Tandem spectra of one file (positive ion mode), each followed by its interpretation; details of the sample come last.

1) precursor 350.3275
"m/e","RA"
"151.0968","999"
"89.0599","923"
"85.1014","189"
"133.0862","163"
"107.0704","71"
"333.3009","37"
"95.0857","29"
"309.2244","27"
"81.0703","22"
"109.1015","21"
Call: C19H44NO4+; most likely C19H40O4 as [M+NH4]+. No structure assigned. (p = 0.93). Retention time: 666 s.
Annotated peaks: 85.1014 C6H13+ | 107.0704 C4H11O3+ | 151.0968 C6H15O4+
Structure candidates for C19H40O4 [M+NH4]+, most likely first: 2-[2-(2-tridecoxyethoxy)ethoxy]ethanol, CCCCCCCCCCCCCOCCOCCOCCO 0.50 | 2-[2-(2-tridecan-2-yloxyethoxy)ethoxy]ethanol, CCCCCCCCCCCC(C)OCCOCCOCCO 0.09 | none of these 0.41

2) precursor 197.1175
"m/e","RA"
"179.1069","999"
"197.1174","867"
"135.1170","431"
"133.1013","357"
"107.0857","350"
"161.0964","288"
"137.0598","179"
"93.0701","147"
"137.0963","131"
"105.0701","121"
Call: Level 2: Loliolide | C11H16O3 | [M+H]+ | CC1(C)CC(O)CC2(C)OC(=O)C=C12. Belongs to Benzofurans. Retention time: 818 s.
Annotated peaks: 93.0701 C7H9+ | 105.0701 C8H9+ (loss of C3H8O3) | 107.0857 C8H11+ (loss of C3H6O3) | 133.1013 C10H13+ (loss of CH2O2 + H2O) | 135.1170 C10H15+ (loss of CH2O3) | 137.0598 C8H9O2+ (loss of C3H8O) | 137.0963 C9H13O+ (loss of C2H4O2) | 161.0964 C11H13O+ (loss of 2 H2O) | 179.1069 C11H15O2+ (loss of H2O) | 197.1174 C11H17O3+ (precursor)

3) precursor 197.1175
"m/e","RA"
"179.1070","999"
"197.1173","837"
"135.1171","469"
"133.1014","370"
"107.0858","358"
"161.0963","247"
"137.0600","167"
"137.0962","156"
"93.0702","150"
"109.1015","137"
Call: Neutral formula C11H16O3 ([M+H]+); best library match Loliolide, SMILES CC1(C)CC(O)CC2(C)OC(=O)C=C12. Retention time: 813 s.
Annotated peaks: 93.0702 C7H9+ | 107.0858 C8H11+ (loss of C3H6O3) | 109.1015 C8H13+ (loss of C3H4O3) | 133.1014 C10H13+ (loss of CH2O2 + H2O) | 135.1171 C10H15+ (loss of CH2O3) | 137.0600 C8H9O2+ (loss of C3H8O) | 137.0962 C9H13O+ (loss of C2H4O2) | 161.0963 C11H13O+ (loss of 2 H2O) | 179.1070 C11H15O2+ (loss of H2O) | 197.1173 C11H17O3+ (precursor)

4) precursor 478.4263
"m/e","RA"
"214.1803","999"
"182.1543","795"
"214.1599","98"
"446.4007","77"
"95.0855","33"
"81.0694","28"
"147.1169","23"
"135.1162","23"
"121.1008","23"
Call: C30H56NO3+; most likely C30H55NO3 as [M+H]+. No structure assigned. (p = 0.95). Retention time: 749 s.
Annotated peaks: 182.1543 C11H20NO+ | 214.1599 C15H20N+ | 214.1803 C12H24NO2+ | 446.4007 C29H52NO2+ (loss of CH4O)

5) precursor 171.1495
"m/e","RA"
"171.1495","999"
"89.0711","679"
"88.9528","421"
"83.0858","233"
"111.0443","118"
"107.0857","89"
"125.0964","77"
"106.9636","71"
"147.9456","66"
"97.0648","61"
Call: C9H19N2O+; most likely C9H18N2O as [M+H]+. No structure assigned. (p = 0.95). Retention time: 813 s.
Annotated peaks: 83.0858 C6H11+ (loss of C3H8N2O) | 89.0711 C3H9N2O+ (loss of C6H10) | 97.0648 C6H9O+ (loss of C3H10N2) | 107.0857 C8H11+ (loss of CH8N2O) | 125.0964 C8H13O+ (loss of CH6N2) | 171.1495 C9H19N2O+ (precursor)

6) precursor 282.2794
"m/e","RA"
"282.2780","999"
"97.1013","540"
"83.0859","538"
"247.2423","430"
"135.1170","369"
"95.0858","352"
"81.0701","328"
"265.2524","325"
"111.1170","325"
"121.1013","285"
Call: The ion is C18H36NO+. Likely class: Fatty Acyls. (p = 1.00). Retention time: 689 s.
Annotated peaks: 81.0701 C6H9+ | 83.0859 C6H11+ | 95.0858 C7H11+ | 97.1013 C7H13+ | 111.1170 C8H15+ | 121.1013 C9H13+ | 135.1170 C10H15+ | 247.2423 C18H31+ (loss of H2O + NH3) | 265.2524 C18H33O+ (loss of NH3) | 282.2780 C18H36NO+ (precursor)

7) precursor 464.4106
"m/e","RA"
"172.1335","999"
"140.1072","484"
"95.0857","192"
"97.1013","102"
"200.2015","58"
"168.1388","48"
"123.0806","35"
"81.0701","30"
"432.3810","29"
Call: The ion is C29H54NO3+. (p = 0.95). Retention time: 746 s.
Annotated peaks: 95.0857 C7H11+ | 97.1013 C7H13+ | 140.1072 C8H14NO+ | 168.1388 C10H18NO+ | 172.1335 C9H18NO2+ | 200.2015 C12H26NO+

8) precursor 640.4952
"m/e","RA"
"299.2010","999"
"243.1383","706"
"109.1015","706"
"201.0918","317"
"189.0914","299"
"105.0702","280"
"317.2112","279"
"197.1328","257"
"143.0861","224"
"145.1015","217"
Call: C40H66NO5+; most likely C40H62O5 as [M+NH4]+. No structure assigned. (p = 0.95). Retention time: 736 s.
Annotated peaks: 105.0702 C8H9+ | 109.1015 C8H13+ | 143.0861 C11H11+ | 145.1015 C11H13+ | 189.0914 C12H13O2+ | 197.1328 C15H17+ | 201.0918 C13H13O2+ | 243.1383 C16H19O2+ | 299.2010 C20H27O2+ | 317.2112 C20H29O3+

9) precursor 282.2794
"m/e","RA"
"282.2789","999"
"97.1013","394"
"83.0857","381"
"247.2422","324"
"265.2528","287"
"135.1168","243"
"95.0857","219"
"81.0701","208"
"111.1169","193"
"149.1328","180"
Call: C18H35NO, seen as [M+H]+: FA 18:1 amide. Double-bond position and branching are not determined. Retention time: 683 s.
Annotated peaks: 81.0701 C6H9+ | 83.0857 C6H11+ | 95.0857 C7H11+ | 97.1013 C7H13+ | 111.1169 C8H15+ | 135.1168 C10H15+ | 149.1328 C11H17+ | 247.2422 C18H31+ (loss of H2O + NH3) | 265.2528 C18H33O+ (loss of NH3) | 282.2789 C18H36NO+ (precursor)

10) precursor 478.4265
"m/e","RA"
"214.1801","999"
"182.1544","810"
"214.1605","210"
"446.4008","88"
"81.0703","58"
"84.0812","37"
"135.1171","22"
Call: C30H56NO3+; most likely C30H55NO3 as [M+H]+. No structure assigned. (p = 0.95). Retention time: 756 s.
Annotated peaks: 81.0703 C6H9+ | 182.1544 C11H20NO+ | 214.1801 C12H24NO2+ | 446.4008 C29H52NO2+ (loss of CH4O)

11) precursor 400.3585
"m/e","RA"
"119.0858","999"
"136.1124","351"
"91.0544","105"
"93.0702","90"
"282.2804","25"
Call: The ion is C27H46NO+. (p = 1.00). Retention time: 736 s.
Annotated peaks: 91.0544 C7H7+ | 93.0702 C7H9+ | 119.0858 C9H11+ | 136.1124 C9H14N+

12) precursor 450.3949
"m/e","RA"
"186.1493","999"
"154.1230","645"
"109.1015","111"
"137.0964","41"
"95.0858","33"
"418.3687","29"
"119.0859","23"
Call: The ion is C28H52NO3+. Likely class: Fatty Acyls. (p = 1.00). Retention time: 724 s.
Annotated peaks: 109.1015 C8H13+ | 137.0964 C9H13O+ | 154.1230 C9H16NO+ | 186.1493 C10H20NO2+

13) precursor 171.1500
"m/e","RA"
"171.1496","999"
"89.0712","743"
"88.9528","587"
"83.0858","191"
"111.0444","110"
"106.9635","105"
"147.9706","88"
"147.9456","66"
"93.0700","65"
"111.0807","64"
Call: C9H19N2O+; most likely C9H18N2O as [M+H]+. No structure assigned. (p = 0.95). Retention time: 807 s.
Annotated peaks: 83.0858 C6H11+ (loss of C3H8N2O) | 89.0712 C3H9N2O+ (loss of C6H10) | 93.0700 C7H9+ (loss of C2H10N2O) | 111.0807 C7H11O+ (loss of C2H8N2) | 171.1496 C9H19N2O+ (precursor)

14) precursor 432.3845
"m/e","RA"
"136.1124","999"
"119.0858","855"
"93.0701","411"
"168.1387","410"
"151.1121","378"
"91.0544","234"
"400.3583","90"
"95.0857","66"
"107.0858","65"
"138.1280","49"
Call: C28H50NO2+; most likely C28H49NO2 as [M+H]+. No structure assigned. (p = 0.73). Retention time: 727 s.
Annotated peaks: 91.0544 C7H7+ | 93.0701 C7H9+ | 95.0857 C7H11+ | 107.0858 C8H11+ | 119.0858 C9H11+ | 136.1124 C9H14N+ | 138.1280 C9H16N+ | 151.1121 C10H15O+ | 168.1387 C10H18NO+ | 400.3583 C27H46NO+ (loss of CH4O)

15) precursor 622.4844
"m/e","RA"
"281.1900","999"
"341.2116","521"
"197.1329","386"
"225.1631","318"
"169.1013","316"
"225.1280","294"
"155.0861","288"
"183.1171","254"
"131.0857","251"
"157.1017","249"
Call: The ion is C40H64NO4+. Another ion of the same compound would help confirm this. (p = 0.92). Retention time: 754 s.
Annotated peaks: 131.0857 C10H11+ | 155.0861 C12H11+ | 157.1017 C12H13+ | 169.1013 C13H13+ | 183.1171 C14H15+ | 197.1329 C15H17+ | 225.1280 C16H17O+ | 281.1900 C20H25O+ | 341.2116 C22H29O3+

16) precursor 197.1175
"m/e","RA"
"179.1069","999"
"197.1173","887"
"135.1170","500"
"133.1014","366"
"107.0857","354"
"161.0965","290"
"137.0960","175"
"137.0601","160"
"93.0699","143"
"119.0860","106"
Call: C11H16O3, seen as [M+H]+. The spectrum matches Loliolide, CC1(C)CC(O)CC2(C)OC(=O)C=C12 (MSI level 2). Retention time: 808 s.
Annotated peaks: 93.0699 C7H9+ | 107.0857 C8H11+ (loss of C3H6O3) | 119.0860 C9H11+ (loss of C2H6O3) | 133.1014 C10H13+ (loss of CH2O2 + H2O) | 135.1170 C10H15+ (loss of CH2O3) | 137.0601 C8H9O2+ (loss of C3H8O) | 137.0960 C9H13O+ (loss of C2H4O2) | 161.0965 C11H13O+ (loss of 2 H2O) | 179.1069 C11H15O2+ (loss of H2O) | 197.1173 C11H17O3+ (precursor)

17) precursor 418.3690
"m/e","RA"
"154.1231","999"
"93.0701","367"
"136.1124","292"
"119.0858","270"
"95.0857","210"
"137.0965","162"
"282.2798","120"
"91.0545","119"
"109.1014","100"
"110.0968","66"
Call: Ion formula probably C27H48NO2+. (p = 0.60). Retention time: 735 s.
Annotated peaks: 91.0545 C7H7+ | 93.0701 C7H9+ | 95.0857 C7H11+ | 109.1014 C8H13+ | 110.0968 C7H12N+ | 119.0858 C9H11+ | 136.1124 C9H14N+ | 137.0965 C9H13O+ | 154.1231 C9H16NO+ | 282.2798 C18H36NO+

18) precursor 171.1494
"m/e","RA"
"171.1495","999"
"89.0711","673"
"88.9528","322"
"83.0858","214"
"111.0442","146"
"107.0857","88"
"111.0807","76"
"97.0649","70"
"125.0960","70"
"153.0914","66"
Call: C9H19N2O+; most likely C9H18N2O as [M+H]+. No structure assigned. (p = 0.95). Retention time: 823 s.
Annotated peaks: 83.0858 C6H11+ (loss of C3H8N2O) | 89.0711 C3H9N2O+ (loss of C6H10) | 97.0649 C6H9O+ (loss of C3H10N2) | 107.0857 C8H11+ (loss of CH8N2O) | 111.0807 C7H11O+ (loss of C2H8N2) | 125.0960 C8H13O+ (loss of CH6N2) | 171.1495 C9H19N2O+ (precursor)

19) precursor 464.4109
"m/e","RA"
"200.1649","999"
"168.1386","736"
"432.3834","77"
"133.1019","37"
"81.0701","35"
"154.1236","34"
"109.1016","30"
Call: The ion is C29H54NO3+. (p = 0.98). Retention time: 739 s.
Annotated peaks: 168.1386 C10H18NO+ | 200.1649 C11H22NO2+ | 432.3834 C28H50NO2+ (loss of CH4O)

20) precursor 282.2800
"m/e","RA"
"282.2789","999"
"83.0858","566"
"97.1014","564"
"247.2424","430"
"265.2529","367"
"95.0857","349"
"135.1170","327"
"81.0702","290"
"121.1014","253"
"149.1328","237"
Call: The ion is C18H36NO+. Likely class: Fatty Acyls. (p = 1.00). Retention time: 704 s.
Annotated peaks: 81.0702 C6H9+ | 83.0858 C6H11+ | 95.0857 C7H11+ | 97.1014 C7H13+ | 121.1014 C9H13+ | 135.1170 C10H15+ | 149.1328 C11H17+ | 247.2424 C18H31+ (loss of H2O + NH3) | 265.2529 C18H33O+ (loss of NH3) | 282.2789 C18H36NO+ (precursor)

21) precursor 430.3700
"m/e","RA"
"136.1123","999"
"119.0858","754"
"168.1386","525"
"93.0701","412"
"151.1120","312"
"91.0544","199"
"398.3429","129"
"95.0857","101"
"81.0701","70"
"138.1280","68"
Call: The ion is C28H48NO2+. (p = 1.00). Retention time: 704 s.
Annotated peaks: 81.0701 C6H9+ | 91.0544 C7H7+ | 93.0701 C7H9+ | 95.0857 C7H11+ | 119.0858 C9H11+ | 136.1123 C9H14N+ | 138.1280 C9H16N+ | 151.1120 C10H15O+ | 168.1386 C10H18NO+ | 398.3429 C27H44NO+ (loss of CH4O)

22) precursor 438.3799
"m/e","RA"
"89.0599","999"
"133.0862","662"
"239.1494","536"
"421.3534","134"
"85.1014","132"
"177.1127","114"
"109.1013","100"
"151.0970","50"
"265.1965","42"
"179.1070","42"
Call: C23H52NO6+; most likely C23H48O6 as [M+NH4]+. No structure assigned. (p = 0.96). Retention time: 665 s.
Annotated peaks: 85.1014 C6H13+ | 109.1013 C8H13+ | 151.0970 C6H15O4+ | 179.1070 C11H15O2+ | 239.1494 C10H23O6+ | 421.3534 C23H49O6+ (loss of NH3)
Structure candidates for C23H48O6 [M+NH4]+, most likely first: 2-[2-[2-[2-(2-tridecoxyethoxy)ethoxy]ethoxy]ethoxy]ethanol, CCCCCCCCCCCCCOCCOCCOCCOCCOCCO 0.30 | none of these 0.70

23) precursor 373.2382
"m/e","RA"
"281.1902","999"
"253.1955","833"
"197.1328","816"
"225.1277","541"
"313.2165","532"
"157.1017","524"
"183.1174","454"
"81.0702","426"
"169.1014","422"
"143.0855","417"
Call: The ion is C23H33O4+. (p = 1.00). Retention time: 662 s.
Annotated peaks: 81.0702 C6H9+ | 143.0855 C11H11+ | 157.1017 C12H13+ | 169.1014 C13H13+ | 183.1174 C14H15+ | 197.1328 C15H17+ | 225.1277 C16H17O+ | 253.1955 C19H25+ | 281.1902 C20H25O+ (loss of C3H8O3) | 313.2165 C21H29O2+ (loss of C2H4O2)

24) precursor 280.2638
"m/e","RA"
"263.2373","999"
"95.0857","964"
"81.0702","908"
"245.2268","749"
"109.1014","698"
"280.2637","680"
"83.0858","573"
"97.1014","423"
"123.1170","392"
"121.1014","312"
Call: The ion is C18H34NO+. Likely class: Fatty Acyls. (p = 0.99). Retention time: 654 s.
Annotated peaks: 81.0702 C6H9+ | 83.0858 C6H11+ | 95.0857 C7H11+ | 97.1014 C7H13+ | 109.1014 C8H13+ | 121.1014 C9H13+ | 123.1170 C9H15+ | 245.2268 C18H29+ (loss of H2O + NH3) | 263.2373 C18H31O+ (loss of NH3) | 280.2637 C18H34NO+ (precursor)

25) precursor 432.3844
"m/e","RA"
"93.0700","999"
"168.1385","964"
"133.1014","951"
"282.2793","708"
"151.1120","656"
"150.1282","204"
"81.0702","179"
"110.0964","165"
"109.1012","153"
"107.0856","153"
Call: C28H50NO2+; most likely C28H49NO2 as [M+H]+. No structure assigned. (p = 0.76). Retention time: 699 s.
Annotated peaks: 81.0702 C6H9+ | 93.0700 C7H9+ | 107.0856 C8H11+ | 109.1012 C8H13+ | 110.0964 C7H12N+ | 133.1014 C10H13+ | 150.1282 C10H16N+ | 151.1120 C10H15O+ | 168.1385 C10H18NO+ | 282.2793 C18H36NO+

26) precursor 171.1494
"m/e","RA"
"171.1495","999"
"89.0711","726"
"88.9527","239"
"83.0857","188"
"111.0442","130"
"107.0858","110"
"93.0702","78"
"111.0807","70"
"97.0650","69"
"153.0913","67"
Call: C9H19N2O+; most likely C9H18N2O as [M+H]+. No structure assigned. (p = 0.95). Retention time: 828 s.
Annotated peaks: 83.0857 C6H11+ (loss of C3H8N2O) | 89.0711 C3H9N2O+ (loss of C6H10) | 93.0702 C7H9+ (loss of C2H10N2O) | 97.0650 C6H9O+ (loss of C3H10N2) | 107.0858 C8H11+ (loss of CH8N2O) | 111.0807 C7H11O+ (loss of C2H8N2) | 171.1495 C9H19N2O+ (precursor)

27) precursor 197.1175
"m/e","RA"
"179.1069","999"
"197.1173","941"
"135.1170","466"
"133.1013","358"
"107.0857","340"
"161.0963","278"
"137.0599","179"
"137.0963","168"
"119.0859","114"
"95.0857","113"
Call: [M+H]+ of Loliolide (C11H16O3); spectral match. C12(C)CC(O)CC(C)(C)C1=CC(=O)O2. Compound class: Benzofurans. Retention time: 824 s.
Annotated peaks: 95.0857 C7H11+ | 107.0857 C8H11+ (loss of C3H6O3) | 119.0859 C9H11+ (loss of C2H6O3) | 133.1013 C10H13+ (loss of CH2O2 + H2O) | 135.1170 C10H15+ (loss of CH2O3) | 137.0599 C8H9O2+ (loss of C3H8O) | 137.0963 C9H13O+ (loss of C2H4O2) | 161.0963 C11H13O+ (loss of 2 H2O) | 179.1069 C11H15O2+ (loss of H2O) | 197.1173 C11H17O3+ (precursor)

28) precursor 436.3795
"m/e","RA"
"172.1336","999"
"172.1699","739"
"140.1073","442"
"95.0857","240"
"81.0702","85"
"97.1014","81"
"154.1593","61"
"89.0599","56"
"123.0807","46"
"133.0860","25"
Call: C27H50NO3+; most likely C27H49NO3 as [M+H]+. No structure assigned. (p = 0.80). Retention time: 714 s.
Annotated peaks: 81.0702 C6H9+ | 95.0857 C7H11+ | 97.1014 C7H13+ | 123.0807 C8H11O+ | 140.1073 C8H14NO+ | 154.1593 C10H20N+ | 172.1336 C9H18NO2+ | 172.1699 C10H22NO+

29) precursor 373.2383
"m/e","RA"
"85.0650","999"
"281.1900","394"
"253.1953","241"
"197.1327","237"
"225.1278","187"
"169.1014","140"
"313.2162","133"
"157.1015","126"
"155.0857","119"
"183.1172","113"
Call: The ion is C23H33O4+. (p = 1.00). Retention time: 655 s.
Annotated peaks: 85.0650 C5H9O+ | 155.0857 C12H11+ | 157.1015 C12H13+ | 169.1014 C13H13+ | 183.1172 C14H15+ | 197.1327 C15H17+ | 225.1278 C16H17O+ | 253.1953 C19H25+ | 281.1900 C20H25O+ (loss of C3H8O3) | 313.2162 C21H29O2+ (loss of C2H4O2)

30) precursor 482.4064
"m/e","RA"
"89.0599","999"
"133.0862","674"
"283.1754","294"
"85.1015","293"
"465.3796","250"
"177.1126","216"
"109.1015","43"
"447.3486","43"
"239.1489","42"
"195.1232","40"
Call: C25H56NO7+; most likely C25H52O7 as [M+NH4]+. No structure assigned. Likely class: Organooxygen compounds. (p = 0.97). Retention time: 651 s.
Annotated peaks: 85.1015 C6H13+ | 109.1015 C8H13+ | 239.1489 C10H23O6+ | 283.1754 C12H27O7+ | 465.3796 C25H53O7+ (loss of NH3)
Structure candidates for C25H52O7 [M+NH4]+, most likely first: CCCCCCCCCCCCCOCCOCCOCCOCCOCCOCCO 0.30 | CC(C)CCCCCCCCCCOCCOCCOCCOCCOCCOCCO 0.09 | none of these 0.61

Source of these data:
Source given for the study: environmental samples
Instrument: Q Exactive
Preparation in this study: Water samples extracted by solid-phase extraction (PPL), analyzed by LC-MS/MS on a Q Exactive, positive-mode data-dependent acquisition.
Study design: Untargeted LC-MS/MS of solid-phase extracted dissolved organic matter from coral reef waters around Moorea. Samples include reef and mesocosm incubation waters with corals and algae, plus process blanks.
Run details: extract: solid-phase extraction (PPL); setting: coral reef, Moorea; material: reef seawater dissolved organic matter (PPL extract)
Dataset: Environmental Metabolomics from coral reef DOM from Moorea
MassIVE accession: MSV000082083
